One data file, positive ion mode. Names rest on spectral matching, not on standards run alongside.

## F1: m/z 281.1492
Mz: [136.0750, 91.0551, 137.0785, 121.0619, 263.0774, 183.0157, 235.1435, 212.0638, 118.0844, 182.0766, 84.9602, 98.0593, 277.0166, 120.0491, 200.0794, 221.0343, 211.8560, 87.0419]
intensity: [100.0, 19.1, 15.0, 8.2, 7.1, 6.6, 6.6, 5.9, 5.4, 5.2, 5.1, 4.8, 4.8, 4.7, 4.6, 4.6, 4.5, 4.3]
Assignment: Ion C14H21N2O4+, likely [M+H]+ of C14H20N2O4; structure open. Class: Carboxylic acids and derivatives. Estimated probability 0.98. It comes off at 143 s.
Fragment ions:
235.1435: C13H19N2O2+ (loss of CH2O2)
136.0750: C8H10NO+
98.0593: C5H8NO+
Candidates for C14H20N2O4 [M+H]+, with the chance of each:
Tyrosyl-Valine, CC(C)C(NC(=O)C(N)Cc1ccc(O)cc1)C(=O)O (8%)
CCCC(NC(=O)C(N)Cc1ccc(O)cc1)C(=O)O (in silico) (4%)
not listed (88%)

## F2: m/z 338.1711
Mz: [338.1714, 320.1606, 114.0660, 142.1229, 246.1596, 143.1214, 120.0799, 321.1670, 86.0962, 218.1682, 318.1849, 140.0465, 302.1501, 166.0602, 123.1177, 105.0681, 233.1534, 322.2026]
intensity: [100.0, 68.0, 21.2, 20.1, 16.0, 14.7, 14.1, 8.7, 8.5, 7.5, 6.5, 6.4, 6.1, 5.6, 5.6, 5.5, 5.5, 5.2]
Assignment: Ion C16H24N3O5+, likely [M+H]+ of C16H23N3O5; structure open. Estimated probability 0.80. It comes off at 171 s.
Fragment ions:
338.1714: C16H24N3O5+ precursor
320.1606: C16H22N3O4+ (loss of H2O)
302.1501: C16H20N3O3+ (loss of 2 H2O)
246.1596: C14H20N3O+ (loss of C2H4O4)
233.1534: C15H21O2+
166.0602: C7H8N3O2+
142.1229: C8H16NO+
120.0799: C8H10N+
114.0660: C4H8N3O+
86.0962: C5H12N+

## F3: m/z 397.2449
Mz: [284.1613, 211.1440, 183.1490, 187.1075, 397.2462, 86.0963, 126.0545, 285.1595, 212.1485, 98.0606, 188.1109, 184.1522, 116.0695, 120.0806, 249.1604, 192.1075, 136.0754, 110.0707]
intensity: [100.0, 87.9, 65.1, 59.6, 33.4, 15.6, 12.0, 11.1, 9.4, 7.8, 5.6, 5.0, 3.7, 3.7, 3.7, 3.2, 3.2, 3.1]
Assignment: Ion C19H33N4O5+, likely [M+H]+ of C19H32N4O5; structure open. Estimated probability 0.99. It comes off at 158 s.
Fragment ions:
397.2462: C19H33N4O5+ precursor
285.1595: C17H21N2O2+
211.1440: C11H19N2O2+
187.1075: C8H15N2O3+
183.1490: C10H19N2O+
126.0545: C6H8NO2+
98.0606: C5H8NO+
86.0963: C5H12N+
Candidates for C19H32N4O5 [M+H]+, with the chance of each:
CCC(C)C(N)C(=O)N1CCCC1C(=O)N1CCCC1C(=O)NC(C)C(=O)O (in silico) (9%)
CC(C)CC(N)C(=O)N1CCCC1C(=O)N1CCCC1C(=O)NC(C)C(=O)O (in silico) (8%)
not listed (83%)

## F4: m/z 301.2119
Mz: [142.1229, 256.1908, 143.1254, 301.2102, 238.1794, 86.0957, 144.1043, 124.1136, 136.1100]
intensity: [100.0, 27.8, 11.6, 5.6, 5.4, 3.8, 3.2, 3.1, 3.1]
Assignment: Ion C15H29N2O4+, likely [M+H]+ of C15H28N2O4; structure open. Class: Carboxylic acids and derivatives. Estimated probability 0.93. It comes off at 170 s.
Fragment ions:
301.2102: C15H29N2O4+ precursor
256.1908: C14H26NO3+ (loss of CH3NO)
238.1794: C14H24NO2+ (loss of CH5NO2)
142.1229: C8H16NO+

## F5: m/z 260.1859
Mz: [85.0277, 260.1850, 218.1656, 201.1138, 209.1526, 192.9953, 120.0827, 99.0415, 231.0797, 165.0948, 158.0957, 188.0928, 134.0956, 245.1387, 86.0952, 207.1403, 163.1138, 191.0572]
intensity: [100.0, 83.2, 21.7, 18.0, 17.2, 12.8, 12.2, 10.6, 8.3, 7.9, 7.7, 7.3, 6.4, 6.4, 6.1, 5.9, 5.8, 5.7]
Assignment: The ion is C13H26NO4+. Estimated probability 0.98. It comes off at 173 s.
Fragment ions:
260.1850: C13H26NO4+ precursor
158.0957: C11H12N+
134.0956: C9H12N+
86.0952: C5H12N+
85.0277: C4H5O2+

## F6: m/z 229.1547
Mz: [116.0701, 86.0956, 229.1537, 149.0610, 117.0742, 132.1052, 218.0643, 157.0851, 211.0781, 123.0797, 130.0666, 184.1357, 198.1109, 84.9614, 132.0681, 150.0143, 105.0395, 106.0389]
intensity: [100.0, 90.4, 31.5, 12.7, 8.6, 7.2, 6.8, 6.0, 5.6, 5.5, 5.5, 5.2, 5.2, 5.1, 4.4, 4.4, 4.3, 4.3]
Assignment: Ion C11H21N2O3+, likely [M+H]+ of C11H20N2O3; structure open. Class: Carboxylic acids and derivatives. Estimated probability 0.92. It comes off at 160 s.
Fragment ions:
229.1537: C11H21N2O3+ precursor
157.0851: C8H13O3+ (loss of C3H8N2)
123.0797: C8H11O+
116.0701: C5H10NO2+
86.0956: C5H12N+
Candidates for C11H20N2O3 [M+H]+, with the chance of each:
H-Ile-Pro-OH, CCC(C)C(N)C(=O)N1CCCC1C(=O)O (14%)
Leucylproline, CC(C)CC(N)C(=O)N1CCCC1C(=O)O (10%)
not listed (76%)

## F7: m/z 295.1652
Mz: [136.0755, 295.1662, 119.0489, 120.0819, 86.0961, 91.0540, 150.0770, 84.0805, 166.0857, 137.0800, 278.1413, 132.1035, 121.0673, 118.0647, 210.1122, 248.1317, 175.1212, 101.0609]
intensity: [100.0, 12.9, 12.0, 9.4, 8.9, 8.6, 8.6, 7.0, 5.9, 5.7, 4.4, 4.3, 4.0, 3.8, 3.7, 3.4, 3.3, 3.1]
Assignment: C15H22N2O4, [M+H]+: H-Tyr-Leu-OH or an isomer (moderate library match). C(C)(C)CC(NC(=O)C(N)Cc1ccc(O)cc1)C(=O)O Alternative with the same formula: H-Tyr-Ile-OH (CCC(C)C(NC(=O)C(N)Cc1ccc(O)cc1)C(=O)O). It comes off at 160 s.
Fragment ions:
295.1662: C15H23N2O4+ precursor
166.0857: C9H12NO2+
136.0755: C8H10NO+
119.0489: C8H7O+
91.0540: C7H7+
86.0961: C5H12N+
84.0805: C5H10N+

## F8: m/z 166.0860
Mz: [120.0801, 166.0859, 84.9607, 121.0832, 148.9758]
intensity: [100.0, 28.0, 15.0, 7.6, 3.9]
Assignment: The ion is C9H12NO2+. Estimated probability 1.00. It comes off at 55 s.
Fragment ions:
166.0859: C9H12NO2+ precursor
120.0801: C8H10N+ (loss of CH2O2)
Candidates, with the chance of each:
Cinnamic acid, O=C(O)C=Cc1ccccc1 as [M+NH4]+ (30%)
Phenylalanine, NC(Cc1ccccc1)C(=O)O as [M+H]+ (9%)
not listed (61%)

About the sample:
Organism: Homo sapiens
Instrument: maXis
Extract: ethanol extraction
Recent antibiotic use: <1 week
Material: stool
Data set: CMI - UVA Fecal Metabolomics 10.11.2018
Keywords: CMI, GNPS, Fecal, Metabolomics
